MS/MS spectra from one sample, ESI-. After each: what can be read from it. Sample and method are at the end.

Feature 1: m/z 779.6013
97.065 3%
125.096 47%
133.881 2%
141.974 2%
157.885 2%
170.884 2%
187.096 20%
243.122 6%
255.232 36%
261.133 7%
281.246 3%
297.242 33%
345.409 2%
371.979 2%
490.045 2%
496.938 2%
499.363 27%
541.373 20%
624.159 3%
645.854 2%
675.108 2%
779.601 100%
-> Ion C46H83O9-, likely [M-H]- of C46H84O9; structure open. Estimated probability 0.97. RT = 5.0 min Energy setting: 35.
Peaks:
97.065 C6H9O-
125.096 C8H13O-
187.096 C9H15O4-
243.122 C12H19O5-
255.232 C16H31O2-
261.133 C12H21O6-
281.246 C18H33O2-
297.242 C18H33O3-
499.363 C28H51O7-
541.373 C30H53O8-
779.601 precursor

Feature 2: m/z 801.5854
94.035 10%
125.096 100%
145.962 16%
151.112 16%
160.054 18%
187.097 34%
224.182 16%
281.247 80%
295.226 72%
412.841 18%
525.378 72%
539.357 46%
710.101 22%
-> Ion C46H82NaO9-, likely [M+Na-2H]- of C46H84O9; structure open. Another ion of the same compound would help confirm this. Estimated probability 0.90. RT = 5.0 min Energy setting: 35.
Peaks:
125.096 C8H13O-
151.112 C10H15O-
187.097 C9H15O4-

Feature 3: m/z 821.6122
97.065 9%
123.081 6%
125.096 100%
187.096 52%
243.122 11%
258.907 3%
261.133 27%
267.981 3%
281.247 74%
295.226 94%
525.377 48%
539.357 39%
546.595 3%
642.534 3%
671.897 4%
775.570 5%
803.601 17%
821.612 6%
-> Ion formula C48H85O10-; adduct and structure open. Estimated probability 0.91. RT = 5.0 min Energy setting: 35.
Peaks:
97.065 C6H9O-
123.081 C8H11O-
125.096 C8H13O-
187.096 C9H15O4-
243.122 C12H19O5-
261.133 C12H21O6-
281.247 C18H33O2-
295.226 C18H31O3-
525.377 C30H53O7-
539.357 C30H51O8-
775.570 C46H79O9-
803.601 C48H83O9-
821.612 precursor

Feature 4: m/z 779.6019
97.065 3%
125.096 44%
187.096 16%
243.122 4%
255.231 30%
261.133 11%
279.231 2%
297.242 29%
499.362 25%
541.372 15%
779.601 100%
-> Ion C46H83O9-, likely [M-H]- of C46H84O9; structure open. Estimated probability 0.98. RT = 5.0 min Energy setting: 35.
Peaks:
97.065 C6H9O-
125.096 C8H13O-
187.096 C9H15O4-
243.122 C12H19O5-
255.231 C16H31O2-
261.133 C12H21O6-
279.231 C18H31O2-
297.242 C18H33O3-
499.362 C28H51O7-
541.372 C30H53O8-
779.601 precursor

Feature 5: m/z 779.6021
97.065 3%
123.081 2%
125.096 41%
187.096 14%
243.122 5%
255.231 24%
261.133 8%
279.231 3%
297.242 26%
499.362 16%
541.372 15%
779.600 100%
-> Ion C46H83O9-, likely [M-H]- of C46H84O9; structure open. Estimated probability 0.98. RT = 5.1 min Energy setting: 35.
Peaks:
97.065 C6H9O-
123.081 C8H11O-
125.096 C8H13O-
187.096 C9H15O4-
243.122 C12H19O5-
255.231 C16H31O2-
261.133 C12H21O6-
279.231 C18H31O2-
297.242 C18H33O3-
499.362 C28H51O7-
541.372 C30H53O8-
779.600 precursor

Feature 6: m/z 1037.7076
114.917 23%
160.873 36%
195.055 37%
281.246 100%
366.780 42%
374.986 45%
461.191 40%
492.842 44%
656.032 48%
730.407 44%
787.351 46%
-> No annotation. RT = 5.1 min Energy setting: 35.

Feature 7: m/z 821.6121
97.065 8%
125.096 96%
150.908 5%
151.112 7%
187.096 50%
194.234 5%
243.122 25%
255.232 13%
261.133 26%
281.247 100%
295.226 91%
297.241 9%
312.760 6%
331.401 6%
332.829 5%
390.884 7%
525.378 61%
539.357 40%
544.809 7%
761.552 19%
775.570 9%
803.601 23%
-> Ion formula C48H85O10-; adduct and structure open. Estimated probability 0.91. RT = 5.1 min Energy setting: 35.
Peaks:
97.065 C6H9O-
125.096 C8H13O-
151.112 C10H15O-
187.096 C9H15O4-
243.122 C12H19O5-
255.232 C16H31O2-
261.133 C12H21O6-
281.247 C18H33O2-
295.226 C18H31O3-
297.241 C18H33O3-
525.378 C30H53O7-
539.357 C30H51O8-
761.552 C45H77O9-
775.570 C46H79O9-
803.601 C48H83O9-

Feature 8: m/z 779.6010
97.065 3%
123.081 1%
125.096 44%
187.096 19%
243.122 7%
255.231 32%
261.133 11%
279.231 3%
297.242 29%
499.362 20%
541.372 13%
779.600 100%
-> Ion C46H83O9-, likely [M-H]- of C46H84O9; structure open. Estimated probability 0.98. RT = 5.2 min Energy setting: 35.
Peaks:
97.065 C6H9O-
125.096 C8H13O-
187.096 C9H15O4-
243.122 C12H19O5-
255.231 C16H31O2-
261.133 C12H21O6-
279.231 C18H31O2-
297.242 C18H33O3-
499.362 C28H51O7-
541.372 C30H53O8-
779.600 precursor

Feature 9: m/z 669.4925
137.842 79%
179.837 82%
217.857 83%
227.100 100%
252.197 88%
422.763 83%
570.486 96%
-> No confident match or formula. RT = 5.2 min Energy setting: 35.

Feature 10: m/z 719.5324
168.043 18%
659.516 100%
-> Fragments are those of a sphingomyelin. Mass fits SM 32:1;O2, C37H75N2O6P, as [M+HCOO]-. Only the total of carbons and double bonds is known. RT = 5.2 min Energy setting: 35.

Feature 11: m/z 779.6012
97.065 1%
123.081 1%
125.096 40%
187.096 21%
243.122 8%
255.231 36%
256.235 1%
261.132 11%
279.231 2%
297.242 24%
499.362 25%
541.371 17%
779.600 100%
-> Ion C46H83O9-, likely [M-H]- of C46H84O9; structure open. Estimated probability 0.98. RT = 5.2 min Energy setting: 35.
Peaks:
125.096 C8H13O-
187.096 C9H15O4-
243.122 C12H19O5-
255.231 C16H31O2-
261.132 C12H21O6-
279.231 C18H31O2-
297.242 C18H33O3-
499.362 C28H51O7-
541.371 C30H53O8-
779.600 precursor

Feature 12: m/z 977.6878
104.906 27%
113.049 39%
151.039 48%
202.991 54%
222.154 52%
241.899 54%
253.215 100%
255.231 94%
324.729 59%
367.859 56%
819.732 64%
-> No annotation. RT = 5.3 min Energy setting: 35.

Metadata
Sample origin: Homo sapiens
MS platform: Obitrap ID-X Tribrid
Clinical group: deceased body donor
Decomposition stage: Skeletonised
Time: 872 days post-mortem
Method: HILIC, negative ESI, metabolomics
Material: tibial bone
Study: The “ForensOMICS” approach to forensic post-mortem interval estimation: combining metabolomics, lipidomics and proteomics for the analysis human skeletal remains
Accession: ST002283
